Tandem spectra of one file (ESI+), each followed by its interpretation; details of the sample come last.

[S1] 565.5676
#1 57.0731   8.80%
#2 61.0760   12.07% <C2H9N2+>
#3 90.0620   7.67%
#4 281.2951   54.15% <C18H37N2+>
#5 282.2797   98.78% <C18H36NO+>
#6 299.3054   58.69% <C18H39N2O+>
#7 309.3256   47.46% <C20H41N2+>
#8 310.3126   100.00% <C20H40NO+>
#9 311.3112   12.00%
#10 327.3351   33.08%
ID: Ion C36H73N2O2+, likely [M+H]+ of C36H72N2O2; structure open. tR 6.7 min.
Chance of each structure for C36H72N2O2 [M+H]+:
- N-[2-(hexadecanoylamino)ethyl]octadecanamide, CCCCCCCCCCCCCCCCCC(=O)NCCNC(=O)CCCCCCCCCCCCCCC, p=58%
- not listed, p=42%

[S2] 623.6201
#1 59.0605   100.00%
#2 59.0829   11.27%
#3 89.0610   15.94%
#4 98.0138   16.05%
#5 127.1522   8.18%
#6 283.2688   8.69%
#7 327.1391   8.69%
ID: No confident match or formula. tR 6.8 min.

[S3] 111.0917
#1 54.0333   35.64% <C3H4N+ (loss of C3H7N)>
#2 56.0491   100.00% <C3H6N+ (loss of C3H5N)>
#3 62.9904   7.65%
#4 81.0456   40.75% <C4H5N2+ (loss of C2H6)>
#5 81.0654   13.87%
#6 83.0577   19.17%
#7 95.0684   18.60%
#8 96.0695   64.36%
#9 111.0886   32.06%
ID: The ion is C6H11N2+. Likely class: Azoles. tR 6.8 min.

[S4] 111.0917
#1 42.0345   9.88% <C2H4N+ (loss of C4H7N)>
#2 42.0495   7.60%
#3 56.0479   19.56%
#4 67.0332   4.17%
#5 81.0440   10.05% <C4H5N2+ (loss of C2H6)>
#6 83.0622   11.32%
#7 83.0794   9.10%
#8 96.0678   100.00%
#9 96.1299   4.91%
#10 111.0912   27.12% <C6H11N2+ (precursor)>
ID: The ion is C6H11N2+. Likely class: Azoles. tR 7.1 min.

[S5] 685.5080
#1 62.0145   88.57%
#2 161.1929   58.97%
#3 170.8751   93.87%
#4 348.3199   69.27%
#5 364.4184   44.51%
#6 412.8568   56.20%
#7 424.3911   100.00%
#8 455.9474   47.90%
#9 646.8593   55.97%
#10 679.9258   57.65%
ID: No confident match or formula. tR 7.2 min.

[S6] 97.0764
#1 56.0494   100.00% <C3H6N+ (loss of C2H3N)>
#2 68.0194   4.93%
#3 79.8849   5.53%
#4 82.0533   31.15%
#5 82.8848   4.61%
#6 97.0749   26.15%
ID: The ion is C5H9N2+. tR 7.2 min.

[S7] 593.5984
#1 44.0500   11.21% <C2H6N+>
#2 59.0508   5.39%
#3 284.3081   5.82%
#4 309.3282   52.29% <C20H41N2+>
#5 310.3103   100.00% <C20H40NO+>
#6 310.7350   4.14%
#7 327.3374   74.85% <C20H43N2O+>
#8 337.3500   8.31%
#9 593.5916   16.05%
ID: Ion C38H77N2O2+, likely [M+H]+ of C38H76N2O2; structure open. Likely class: Fatty Acyls. tR 7.5 min.
Chance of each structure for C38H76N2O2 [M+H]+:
- CCCCCCCCCCCCCCCCCC(=O)NCCNC(=O)CCCCCCCCCCCCCCCCC, p=63%
- not listed, p=37%

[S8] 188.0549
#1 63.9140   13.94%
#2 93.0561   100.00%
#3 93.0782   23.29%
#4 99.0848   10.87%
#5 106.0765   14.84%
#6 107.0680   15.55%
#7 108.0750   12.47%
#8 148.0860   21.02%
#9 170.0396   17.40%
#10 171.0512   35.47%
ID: Unassigned. tR 7.5 min.

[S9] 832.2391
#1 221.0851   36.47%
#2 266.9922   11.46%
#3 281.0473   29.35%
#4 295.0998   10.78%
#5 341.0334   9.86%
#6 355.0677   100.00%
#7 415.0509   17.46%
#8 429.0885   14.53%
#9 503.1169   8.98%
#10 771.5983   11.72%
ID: Unknown. tR 7.6 min.

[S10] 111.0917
#1 44.0500   16.08% <C2H6N+ (loss of C4H5N)>
#2 56.0489   100.00% <C3H6N+ (loss of C3H5N)>
#3 56.0719   21.48%
#4 81.0432   27.64%
#5 81.0609   7.20%
#6 83.0613   19.89% <C4H7N2+ (loss of C2H4)>
#7 95.0551   8.28%
#8 96.0702   83.74%
#9 96.1304   5.74%
#10 111.0915   30.42% <C6H11N2+ (precursor)>
ID: The ion is C6H11N2+. Likely class: Azoles. tR 7.7 min.

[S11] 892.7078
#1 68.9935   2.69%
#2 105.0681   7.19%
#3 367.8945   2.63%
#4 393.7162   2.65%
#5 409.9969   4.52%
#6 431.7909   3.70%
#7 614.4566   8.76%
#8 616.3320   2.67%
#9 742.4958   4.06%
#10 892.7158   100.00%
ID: Not annotated. tR 8.0 min.

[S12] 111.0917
#1 42.0348   19.95% <C2H4N+ (loss of C4H7N)>
#2 42.0459   13.27%
#3 43.0640   10.34%
#4 55.0427   20.00%
#5 56.0484   55.13%
#6 81.0453   43.43% <C4H5N2+ (loss of C2H6)>
#7 83.0557   29.15%
#8 95.0589   30.96%
#9 96.0679   100.00%
#10 111.0934   12.11%
ID: The ion is C6H11N2+. Likely class: Azoles. tR 8.1 min.

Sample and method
Source: Arabidopsis thaliana
Sample: genotype: transgenic line 111 (introduced gene); method: Q-TOF positive MS/MS
Project: Metabolomics Workbench ST000320 - GNPS - Single treatment gene impact on Arabidopsis metabolites
